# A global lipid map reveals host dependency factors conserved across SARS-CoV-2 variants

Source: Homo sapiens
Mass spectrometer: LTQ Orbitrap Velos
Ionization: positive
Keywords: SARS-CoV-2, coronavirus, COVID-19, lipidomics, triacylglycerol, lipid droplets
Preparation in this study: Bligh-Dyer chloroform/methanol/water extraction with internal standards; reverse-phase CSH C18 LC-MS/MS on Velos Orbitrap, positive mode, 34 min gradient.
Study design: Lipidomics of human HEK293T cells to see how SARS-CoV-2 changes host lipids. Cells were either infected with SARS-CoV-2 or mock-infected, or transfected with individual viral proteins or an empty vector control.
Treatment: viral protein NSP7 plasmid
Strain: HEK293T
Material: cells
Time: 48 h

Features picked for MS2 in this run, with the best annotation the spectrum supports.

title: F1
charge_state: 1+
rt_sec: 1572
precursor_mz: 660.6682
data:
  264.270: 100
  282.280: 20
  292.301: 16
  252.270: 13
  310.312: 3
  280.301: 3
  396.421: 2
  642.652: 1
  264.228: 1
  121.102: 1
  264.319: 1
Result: Fragments are those of a ceramide. Mass fits Cer 18:1;O2/26:0, C44H87NO3, as [M+H-H2O]+.
Annotated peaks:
m/z 292.301 C20H38N+
m/z 282.280 C18H36NO+
m/z 264.270 C18H34N+
m/z 252.270 C17H34N+

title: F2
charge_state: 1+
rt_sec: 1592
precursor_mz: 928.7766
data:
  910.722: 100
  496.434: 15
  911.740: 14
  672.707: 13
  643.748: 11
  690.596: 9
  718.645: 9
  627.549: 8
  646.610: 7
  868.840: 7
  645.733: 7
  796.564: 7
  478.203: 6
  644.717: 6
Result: Unknown.

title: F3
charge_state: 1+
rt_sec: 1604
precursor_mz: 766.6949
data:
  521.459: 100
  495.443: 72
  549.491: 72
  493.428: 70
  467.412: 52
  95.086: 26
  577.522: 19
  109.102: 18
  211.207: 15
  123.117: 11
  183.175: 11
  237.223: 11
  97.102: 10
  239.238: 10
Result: Lipid: TG 44:1 (C47H88O6, [M+NH4]+).
Annotated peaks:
m/z 577.522 C37H69O4+
m/z 549.491 C35H65O4+
m/z 521.459 C33H61O4+
m/z 495.443 C31H59O4+
m/z 493.428 C31H57O4+
m/z 467.412 C29H55O4+
m/z 239.238 C16H31O+
m/z 237.223 C16H29O+
m/z 211.207 C14H27O+
m/z 183.175 C12H23O+
m/z 123.117 C9H15+
m/z 109.102 C8H13+
m/z 97.102 C7H13+
m/z 95.086 C7H11+

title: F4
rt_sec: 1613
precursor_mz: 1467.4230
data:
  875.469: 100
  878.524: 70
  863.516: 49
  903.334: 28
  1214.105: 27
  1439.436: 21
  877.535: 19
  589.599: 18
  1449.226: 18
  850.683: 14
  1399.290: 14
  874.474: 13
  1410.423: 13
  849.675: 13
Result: Unassigned.

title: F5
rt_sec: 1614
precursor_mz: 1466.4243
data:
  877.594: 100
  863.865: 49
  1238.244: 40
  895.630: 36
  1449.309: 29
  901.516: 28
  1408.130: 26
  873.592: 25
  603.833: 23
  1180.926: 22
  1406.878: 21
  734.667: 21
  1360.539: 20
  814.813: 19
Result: No confident match or formula.

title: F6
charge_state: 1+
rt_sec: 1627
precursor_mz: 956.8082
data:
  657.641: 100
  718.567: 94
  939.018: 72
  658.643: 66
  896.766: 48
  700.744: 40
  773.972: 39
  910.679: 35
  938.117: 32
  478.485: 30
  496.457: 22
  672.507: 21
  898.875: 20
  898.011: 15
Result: Unknown.

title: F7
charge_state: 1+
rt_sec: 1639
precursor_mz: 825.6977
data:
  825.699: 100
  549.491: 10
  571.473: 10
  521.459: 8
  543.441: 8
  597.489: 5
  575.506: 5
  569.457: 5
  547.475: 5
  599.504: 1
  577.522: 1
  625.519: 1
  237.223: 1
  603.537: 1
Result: C51H94NaO6+; most likely C51H94O6 as [M+Na]+. No structure assigned. Likely class: Glycerolipids. Estimated probability 0.99.
Annotated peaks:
m/z 825.699 C51H94NaO6+ (precursor)
m/z 625.519 C39H70NaO4+
m/z 599.504 C37H68NaO4+
m/z 597.489 C37H66NaO4+
m/z 577.522 C37H69O4+
m/z 575.506 C37H67O4+
m/z 571.473 C35H64NaO4+
m/z 569.457 C35H62NaO4+
m/z 549.491 C35H65O4+
m/z 547.475 C35H63O4+
m/z 543.441 C33H60NaO4+
m/z 521.459 C33H61O4+
m/z 237.223 C16H29O+

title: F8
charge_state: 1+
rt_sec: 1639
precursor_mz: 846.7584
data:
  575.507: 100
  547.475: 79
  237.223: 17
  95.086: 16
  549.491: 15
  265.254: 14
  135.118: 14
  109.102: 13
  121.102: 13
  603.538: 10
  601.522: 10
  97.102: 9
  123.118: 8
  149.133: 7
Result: Lipid: TG 50:3 (C53H96O6, [M+NH4]+). Only the total of carbons and double bonds is known.
Annotated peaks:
m/z 603.538 C39H71O4+
m/z 601.522 C39H69O4+
m/z 575.507 C37H67O4+
m/z 549.491 C35H65O4+
m/z 547.475 C35H63O4+
m/z 265.254 C18H33O+
m/z 237.223 C16H29O+
m/z 149.133 C11H17+
m/z 135.118 C10H15+
m/z 123.118 C9H15+
m/z 121.102 C9H13+
m/z 109.102 C8H13+
m/z 97.102 C7H13+
m/z 95.086 C7H11+

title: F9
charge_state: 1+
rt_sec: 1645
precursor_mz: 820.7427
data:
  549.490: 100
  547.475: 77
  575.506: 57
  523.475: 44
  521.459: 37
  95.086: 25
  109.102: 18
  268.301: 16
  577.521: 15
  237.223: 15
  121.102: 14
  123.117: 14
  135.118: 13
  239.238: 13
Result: triacylglycerol; TG 48:2; C51H94O6; [M+NH4]+. Sum composition; the individual chains are not resolved.
Annotated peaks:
m/z 577.521 C37H69O4+
m/z 575.506 C37H67O4+
m/z 549.490 C35H65O4+
m/z 547.475 C35H63O4+
m/z 523.475 C33H63O4+
m/z 521.459 C33H61O4+
m/z 268.301 C18H38N+
m/z 239.238 C16H31O+
m/z 237.223 C16H29O+
m/z 135.118 C10H15+
m/z 123.117 C9H15+
m/z 121.102 C9H13+
m/z 109.102 C8H13+
m/z 95.086 C7H11+

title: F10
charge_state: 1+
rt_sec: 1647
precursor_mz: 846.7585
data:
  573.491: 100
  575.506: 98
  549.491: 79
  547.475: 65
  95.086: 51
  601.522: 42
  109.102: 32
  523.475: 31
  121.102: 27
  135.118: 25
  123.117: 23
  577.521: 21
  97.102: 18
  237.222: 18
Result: Lipid: TG 50:3 (C53H96O6, [M+NH4]+).
Annotated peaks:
m/z 601.522 C39H69O4+
m/z 577.521 C37H69O4+
m/z 575.506 C37H67O4+
m/z 573.491 C37H65O4+
m/z 549.491 C35H65O4+
m/z 547.475 C35H63O4+
m/z 523.475 C33H63O4+
m/z 237.222 C16H29O+
m/z 135.118 C10H15+
m/z 123.117 C9H15+
m/z 121.102 C9H13+
m/z 109.102 C8H13+
m/z 97.102 C7H13+
m/z 95.086 C7H11+

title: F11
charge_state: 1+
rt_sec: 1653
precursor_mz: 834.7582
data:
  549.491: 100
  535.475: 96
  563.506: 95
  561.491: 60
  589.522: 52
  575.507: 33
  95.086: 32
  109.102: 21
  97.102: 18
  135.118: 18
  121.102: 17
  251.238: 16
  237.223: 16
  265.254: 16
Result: [M+NH4]+ of TG 49:2, C52H96O6 (rule-based lipid annotation).
Annotated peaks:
m/z 589.522 C38H69O4+
m/z 575.507 C37H67O4+
m/z 563.506 C36H67O4+
m/z 561.491 C36H65O4+
m/z 549.491 C35H65O4+
m/z 535.475 C34H63O4+
m/z 265.254 C18H33O+
m/z 251.238 C17H31O+
m/z 237.223 C16H29O+
m/z 135.118 C10H15+
m/z 121.102 C9H13+
m/z 109.102 C8H13+
m/z 97.102 C7H13+
m/z 95.086 C7H11+

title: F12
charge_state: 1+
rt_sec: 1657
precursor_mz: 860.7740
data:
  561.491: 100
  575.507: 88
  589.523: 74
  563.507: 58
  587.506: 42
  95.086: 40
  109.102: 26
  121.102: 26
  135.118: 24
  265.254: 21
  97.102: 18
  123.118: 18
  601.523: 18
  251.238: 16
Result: [M+NH4]+ of TG 51:3, C54H98O6 (rule-based lipid annotation). Sum composition; the individual chains are not resolved.
Annotated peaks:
m/z 601.523 C39H69O4+
m/z 589.523 C38H69O4+
m/z 587.506 C38H67O4+
m/z 575.507 C37H67O4+
m/z 563.507 C36H67O4+
m/z 561.491 C36H65O4+
m/z 265.254 C18H33O+
m/z 251.238 C17H31O+
m/z 135.118 C10H15+
m/z 123.118 C9H15+
m/z 121.102 C9H13+
m/z 109.102 C8H13+
m/z 97.102 C7H13+
m/z 95.086 C7H11+

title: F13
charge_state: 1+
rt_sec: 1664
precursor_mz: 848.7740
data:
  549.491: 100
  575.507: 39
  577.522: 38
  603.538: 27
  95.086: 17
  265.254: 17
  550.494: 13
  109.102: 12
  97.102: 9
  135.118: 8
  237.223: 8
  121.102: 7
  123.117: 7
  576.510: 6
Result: [M+NH4]+ of TG 50:2, C53H98O6 (rule-based lipid annotation).
Annotated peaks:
m/z 603.538 C39H71O4+
m/z 577.522 C37H69O4+
m/z 575.507 C37H67O4+
m/z 549.491 C35H65O4+
m/z 265.254 C18H33O+
m/z 237.223 C16H29O+
m/z 135.118 C10H15+
m/z 123.117 C9H15+
m/z 121.102 C9H13+
m/z 109.102 C8H13+
m/z 97.102 C7H13+
m/z 95.086 C7H11+

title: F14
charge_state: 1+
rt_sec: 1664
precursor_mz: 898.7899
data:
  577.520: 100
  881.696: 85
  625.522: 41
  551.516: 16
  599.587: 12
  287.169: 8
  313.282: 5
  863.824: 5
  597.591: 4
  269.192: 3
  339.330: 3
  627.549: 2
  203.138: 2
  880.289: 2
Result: C57H104NO6+; most likely C57H100O6 as [M+NH4]+. No structure assigned. Estimated probability 0.93.
Annotated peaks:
m/z 625.522 C41H69O4+
m/z 577.520 C37H69O4+

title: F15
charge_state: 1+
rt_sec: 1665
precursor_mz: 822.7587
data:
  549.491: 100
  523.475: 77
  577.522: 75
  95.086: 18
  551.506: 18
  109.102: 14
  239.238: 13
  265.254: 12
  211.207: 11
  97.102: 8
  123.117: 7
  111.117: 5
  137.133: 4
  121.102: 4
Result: Level 3: TG 48:1 | C51H96O6 | [M+NH4]+. Only the total of carbons and double bonds is known.
Annotated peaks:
m/z 577.522 C37H69O4+
m/z 551.506 C35H67O4+
m/z 549.491 C35H65O4+
m/z 523.475 C33H63O4+
m/z 265.254 C18H33O+
m/z 239.238 C16H31O+
m/z 211.207 C14H27O+
m/z 137.133 C10H17+
m/z 123.117 C9H15+
m/z 111.117 C8H15+
m/z 109.102 C8H13+
m/z 97.102 C7H13+
m/z 95.086 C7H11+

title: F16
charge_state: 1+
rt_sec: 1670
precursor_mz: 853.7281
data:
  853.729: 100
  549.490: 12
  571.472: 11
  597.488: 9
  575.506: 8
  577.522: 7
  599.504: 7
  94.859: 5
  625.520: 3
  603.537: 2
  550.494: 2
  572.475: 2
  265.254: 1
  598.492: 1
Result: Ion formula probably C53H98NaO6+.
Annotated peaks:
m/z 853.729 C53H98NaO6+ (precursor)
m/z 625.520 C39H70NaO4+
m/z 599.504 C37H68NaO4+
m/z 597.488 C37H66NaO4+
m/z 577.522 C37H69O4+
m/z 571.472 C35H64NaO4+
m/z 549.490 C35H65O4+
m/z 265.254 C18H33O+

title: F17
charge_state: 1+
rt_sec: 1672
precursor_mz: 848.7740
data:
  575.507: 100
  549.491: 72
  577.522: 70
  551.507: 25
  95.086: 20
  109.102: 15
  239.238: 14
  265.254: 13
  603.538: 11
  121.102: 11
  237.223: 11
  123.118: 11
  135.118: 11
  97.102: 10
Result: Level 3: TG 50:2 | C53H98O6 | [M+NH4]+.
Annotated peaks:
m/z 603.538 C39H71O4+
m/z 577.522 C37H69O4+
m/z 575.507 C37H67O4+
m/z 551.507 C35H67O4+
m/z 549.491 C35H65O4+
m/z 265.254 C18H33O+
m/z 239.238 C16H31O+
m/z 237.223 C16H29O+
m/z 135.118 C10H15+
m/z 123.118 C9H15+
m/z 121.102 C9H13+
m/z 109.102 C8H13+
m/z 97.102 C7H13+
m/z 95.086 C7H11+

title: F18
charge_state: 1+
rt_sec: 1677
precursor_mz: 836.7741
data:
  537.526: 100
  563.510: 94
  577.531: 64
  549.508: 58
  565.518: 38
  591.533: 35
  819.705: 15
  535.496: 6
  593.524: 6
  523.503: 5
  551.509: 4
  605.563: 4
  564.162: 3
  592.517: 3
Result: [M+NH4]+ of TG 49:1, C52H98O6 (rule-based lipid annotation).
Annotated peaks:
m/z 537.526 C35H69O3+

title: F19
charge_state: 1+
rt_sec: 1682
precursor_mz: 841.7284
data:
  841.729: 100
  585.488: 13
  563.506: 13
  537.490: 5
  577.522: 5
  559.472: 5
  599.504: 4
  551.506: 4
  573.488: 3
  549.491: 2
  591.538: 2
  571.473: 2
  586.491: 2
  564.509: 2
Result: C52H98NaO6+; most likely C52H98O6 as [M+Na]+. No structure assigned. Likely class: Glycerolipids. Estimated probability 0.94.
Annotated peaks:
m/z 841.729 C52H98NaO6+ (precursor)
m/z 599.504 C37H68NaO4+
m/z 591.538 C38H71O4+
m/z 585.488 C36H66NaO4+
m/z 577.522 C37H69O4+
m/z 573.488 C35H66NaO4+
m/z 571.473 C35H64NaO4+
m/z 563.506 C36H67O4+
m/z 559.472 C34H64NaO4+
m/z 551.506 C35H67O4+
m/z 549.491 C35H65O4+
m/z 537.490 C34H65O4+

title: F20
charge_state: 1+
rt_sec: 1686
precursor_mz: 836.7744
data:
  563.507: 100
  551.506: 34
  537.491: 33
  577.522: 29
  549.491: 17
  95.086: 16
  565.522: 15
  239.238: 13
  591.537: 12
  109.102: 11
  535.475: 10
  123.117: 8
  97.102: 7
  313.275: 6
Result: Level 3: TG 49:1 | C52H98O6 | [M+NH4]+. Sum composition; the individual chains are not resolved.
Annotated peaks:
m/z 591.537 C38H71O4+
m/z 577.522 C37H69O4+
m/z 565.522 C36H69O4+
m/z 563.507 C36H67O4+
m/z 551.506 C35H67O4+
m/z 549.491 C35H65O4+
m/z 537.491 C34H65O4+
m/z 535.475 C34H63O4+
m/z 313.275 C19H37O3+
m/z 239.238 C16H31O+
m/z 123.117 C9H15+
m/z 109.102 C8H13+
m/z 97.102 C7H13+
m/z 95.086 C7H11+

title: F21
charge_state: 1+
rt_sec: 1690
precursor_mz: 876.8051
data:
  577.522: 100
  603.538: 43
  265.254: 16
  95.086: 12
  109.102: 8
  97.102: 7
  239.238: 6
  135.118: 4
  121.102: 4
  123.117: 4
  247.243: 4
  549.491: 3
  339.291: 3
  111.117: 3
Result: [M+NH4]+ of TG 52:2, C55H102O6 (rule-based lipid annotation).
Annotated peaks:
m/z 603.538 C39H71O4+
m/z 577.522 C37H69O4+
m/z 265.254 C18H33O+
m/z 239.238 C16H31O+
m/z 135.118 C10H15+
m/z 123.117 C9H15+
m/z 121.102 C9H13+
m/z 109.102 C8H13+
m/z 97.102 C7H13+
m/z 95.086 C7H11+

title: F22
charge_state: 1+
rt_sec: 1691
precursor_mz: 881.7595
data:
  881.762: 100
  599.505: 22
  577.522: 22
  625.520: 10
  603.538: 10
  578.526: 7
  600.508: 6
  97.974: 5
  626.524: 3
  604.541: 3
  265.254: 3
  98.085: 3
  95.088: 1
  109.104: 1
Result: C55H102NaO6+; most likely C55H102O6 as [M+Na]+. No structure assigned. Likely class: Glycerolipids. Estimated probability 0.93.
Annotated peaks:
m/z 881.762 C55H102NaO6+ (precursor)
m/z 625.520 C39H70NaO4+
m/z 603.538 C39H71O4+
m/z 599.505 C37H68NaO4+
m/z 577.522 C37H69O4+
m/z 265.254 C18H33O+

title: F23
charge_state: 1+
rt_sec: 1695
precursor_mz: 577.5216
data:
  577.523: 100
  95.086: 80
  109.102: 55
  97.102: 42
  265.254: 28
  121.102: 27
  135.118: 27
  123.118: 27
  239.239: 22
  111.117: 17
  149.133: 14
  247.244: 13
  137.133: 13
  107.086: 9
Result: Composition C37H69O4+; not identified further. Likely class: Glycerolipids. Estimated probability 1.00.
Annotated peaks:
m/z 577.523 C37H69O4+ (precursor)
m/z 265.254 C18H33O+
m/z 247.244 C18H31+
m/z 239.239 C16H31O+
m/z 149.133 C11H17+
m/z 137.133 C10H17+
m/z 135.118 C10H15+
m/z 123.118 C9H15+
m/z 121.102 C9H13+
m/z 111.117 C8H15+
m/z 109.102 C8H13+
m/z 107.086 C8H11+
m/z 97.102 C7H13+
m/z 95.086 C7H11+

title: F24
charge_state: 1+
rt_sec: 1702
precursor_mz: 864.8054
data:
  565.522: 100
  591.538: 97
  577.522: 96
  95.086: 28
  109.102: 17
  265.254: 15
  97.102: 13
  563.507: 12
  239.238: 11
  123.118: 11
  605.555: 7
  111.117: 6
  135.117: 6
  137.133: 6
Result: [M+NH4]+ of TG 51:1, C54H102O6 (rule-based lipid annotation). Only the total of carbons and double bonds is known.
Annotated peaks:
m/z 605.555 C39H73O4+
m/z 591.538 C38H71O4+
m/z 577.522 C37H69O4+
m/z 565.522 C36H69O4+
m/z 563.507 C36H67O4+
m/z 265.254 C18H33O+
m/z 239.238 C16H31O+
m/z 137.133 C10H17+
m/z 135.117 C10H15+
m/z 123.118 C9H15+
m/z 111.117 C8H15+
m/z 109.102 C8H13+
m/z 97.102 C7H13+
m/z 95.086 C7H11+

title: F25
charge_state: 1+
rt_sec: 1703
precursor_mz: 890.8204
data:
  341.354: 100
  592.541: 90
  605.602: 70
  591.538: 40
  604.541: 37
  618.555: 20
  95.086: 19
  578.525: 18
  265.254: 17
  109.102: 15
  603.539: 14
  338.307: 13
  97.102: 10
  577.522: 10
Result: [M+NH4]+ of TG 53:2, C56H104O6 (rule-based lipid annotation).
Annotated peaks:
m/z 603.539 C39H71O4+
m/z 591.538 C38H71O4+
m/z 577.522 C37H69O4+
m/z 338.307 C21H40NO2+
m/z 265.254 C18H33O+
m/z 109.102 C8H13+
m/z 97.102 C7H13+
m/z 95.086 C7H11+

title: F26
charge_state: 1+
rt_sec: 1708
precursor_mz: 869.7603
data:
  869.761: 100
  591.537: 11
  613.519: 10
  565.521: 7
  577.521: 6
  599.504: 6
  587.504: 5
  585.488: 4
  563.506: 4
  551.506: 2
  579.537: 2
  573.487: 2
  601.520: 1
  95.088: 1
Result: C54H102NaO6+; most likely C54H102O6 as [M+Na]+. No structure assigned. Likely class: Glycerolipids. Estimated probability 0.94.
Annotated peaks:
m/z 869.761 C54H102NaO6+ (precursor)
m/z 613.519 C38H70NaO4+
m/z 601.520 C37H70NaO4+
m/z 599.504 C37H68NaO4+
m/z 587.504 C36H68NaO4+
m/z 585.488 C36H66NaO4+
m/z 573.487 C35H66NaO4+
m/z 565.521 C36H69O4+
m/z 563.506 C36H67O4+
m/z 551.506 C35H67O4+

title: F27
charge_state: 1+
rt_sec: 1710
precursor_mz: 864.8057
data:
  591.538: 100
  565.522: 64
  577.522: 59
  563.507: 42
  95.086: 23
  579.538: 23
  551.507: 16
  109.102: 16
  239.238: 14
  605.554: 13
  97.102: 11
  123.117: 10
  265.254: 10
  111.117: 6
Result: Level 3: TG 51:1 | C54H102O6 | [M+NH4]+.
Annotated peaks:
m/z 605.554 C39H73O4+
m/z 591.538 C38H71O4+
m/z 579.538 C37H71O4+
m/z 577.522 C37H69O4+
m/z 565.522 C36H69O4+
m/z 563.507 C36H67O4+
m/z 551.507 C35H67O4+
m/z 265.254 C18H33O+
m/z 239.238 C16H31O+
m/z 123.117 C9H15+
m/z 111.117 C8H15+
m/z 109.102 C8H13+
m/z 97.102 C7H13+
m/z 95.086 C7H11+

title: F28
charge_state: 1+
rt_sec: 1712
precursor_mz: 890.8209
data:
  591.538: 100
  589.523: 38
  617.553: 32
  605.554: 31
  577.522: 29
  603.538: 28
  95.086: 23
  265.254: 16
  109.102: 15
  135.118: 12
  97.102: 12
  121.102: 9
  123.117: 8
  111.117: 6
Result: triacylglycerol; TG 53:2; C56H104O6; [M+NH4]+. Only the total of carbons and double bonds is known.
Annotated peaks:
m/z 617.553 C40H73O4+
m/z 605.554 C39H73O4+
m/z 603.538 C39H71O4+
m/z 591.538 C38H71O4+
m/z 589.523 C38H69O4+
m/z 577.522 C37H69O4+
m/z 265.254 C18H33O+
m/z 135.118 C10H15+
m/z 123.117 C9H15+
m/z 121.102 C9H13+
m/z 111.117 C8H15+
m/z 109.102 C8H13+
m/z 97.102 C7H13+
m/z 95.086 C7H11+

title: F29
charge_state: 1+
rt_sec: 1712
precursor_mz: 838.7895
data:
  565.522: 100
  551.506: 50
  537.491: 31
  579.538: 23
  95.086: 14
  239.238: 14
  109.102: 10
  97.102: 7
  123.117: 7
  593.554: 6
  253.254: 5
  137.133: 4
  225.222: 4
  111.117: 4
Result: [M+NH4]+ of TG 49:0, C52H100O6 (rule-based lipid annotation).
Annotated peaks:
m/z 593.554 C38H73O4+
m/z 579.538 C37H71O4+
m/z 565.522 C36H69O4+
m/z 551.506 C35H67O4+
m/z 537.491 C34H65O4+
m/z 253.254 C17H33O+
m/z 239.238 C16H31O+
m/z 137.133 C10H17+
m/z 123.117 C9H15+
m/z 109.102 C8H13+
m/z 97.102 C7H13+
m/z 95.086 C7H11+

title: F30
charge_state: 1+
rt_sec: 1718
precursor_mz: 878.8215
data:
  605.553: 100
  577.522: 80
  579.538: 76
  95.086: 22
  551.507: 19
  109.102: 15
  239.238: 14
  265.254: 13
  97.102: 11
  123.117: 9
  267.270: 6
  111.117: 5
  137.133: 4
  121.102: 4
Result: triacylglycerol; TG 52:1; C55H104O6; [M+NH4]+. Sum composition; the individual chains are not resolved.
Annotated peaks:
m/z 605.553 C39H73O4+
m/z 579.538 C37H71O4+
m/z 577.522 C37H69O4+
m/z 551.507 C35H67O4+
m/z 267.270 C18H35O+
m/z 265.254 C18H33O+
m/z 239.238 C16H31O+
m/z 137.133 C10H17+
m/z 123.117 C9H15+
m/z 111.117 C8H15+
m/z 109.102 C8H13+
m/z 97.102 C7H13+
m/z 95.086 C7H11+

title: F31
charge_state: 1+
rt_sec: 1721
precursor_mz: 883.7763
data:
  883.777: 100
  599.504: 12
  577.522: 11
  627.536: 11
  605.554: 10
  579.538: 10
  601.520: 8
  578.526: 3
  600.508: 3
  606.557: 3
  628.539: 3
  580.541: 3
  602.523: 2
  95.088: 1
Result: C55H104NaO6+; most likely C55H104O6 as [M+Na]+. No structure assigned. Likely class: Glycerolipids. Estimated probability 0.99.
Annotated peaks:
m/z 883.777 C55H104NaO6+ (precursor)
m/z 627.536 C39H72NaO4+
m/z 605.554 C39H73O4+
m/z 601.520 C37H70NaO4+
m/z 599.504 C37H68NaO4+
m/z 579.538 C37H71O4+
m/z 577.522 C37H69O4+

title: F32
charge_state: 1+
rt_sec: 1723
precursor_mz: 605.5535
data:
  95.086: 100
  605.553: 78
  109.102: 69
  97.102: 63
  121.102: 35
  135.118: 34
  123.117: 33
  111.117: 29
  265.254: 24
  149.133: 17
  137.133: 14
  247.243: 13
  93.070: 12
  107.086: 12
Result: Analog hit: DG 34:1 | [M+H-H2O]+ | delta +28.0313 | +C2H4. Ion formula C39H73O4+. The link is tentative.
Annotated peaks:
m/z 605.553 C39H73O4+ (precursor)
m/z 265.254 C18H33O+
m/z 247.243 C18H31+
m/z 149.133 C11H17+
m/z 137.133 C10H17+
m/z 135.118 C10H15+
m/z 123.117 C9H15+
m/z 121.102 C9H13+
m/z 111.117 C8H15+
m/z 109.102 C8H13+
m/z 107.086 C8H11+
m/z 97.102 C7H13+
m/z 95.086 C7H11+
m/z 93.070 C7H9+

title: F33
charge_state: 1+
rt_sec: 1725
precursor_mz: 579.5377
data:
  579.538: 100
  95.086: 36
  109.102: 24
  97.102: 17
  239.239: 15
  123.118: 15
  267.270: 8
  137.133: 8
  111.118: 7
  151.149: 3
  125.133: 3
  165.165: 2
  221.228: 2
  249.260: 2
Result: Composition C37H71O4+; not identified further. Likely class: Glycerolipids. Estimated probability 1.00.
Annotated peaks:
m/z 579.538 C37H71O4+ (precursor)
m/z 267.270 C18H35O+
m/z 239.239 C16H31O+
m/z 221.228 C16H29+
m/z 165.165 C12H21+
m/z 151.149 C11H19+
m/z 137.133 C10H17+
m/z 125.133 C9H17+
m/z 123.118 C9H15+
m/z 111.118 C8H15+
m/z 109.102 C8H13+
m/z 97.102 C7H13+
m/z 95.086 C7H11+
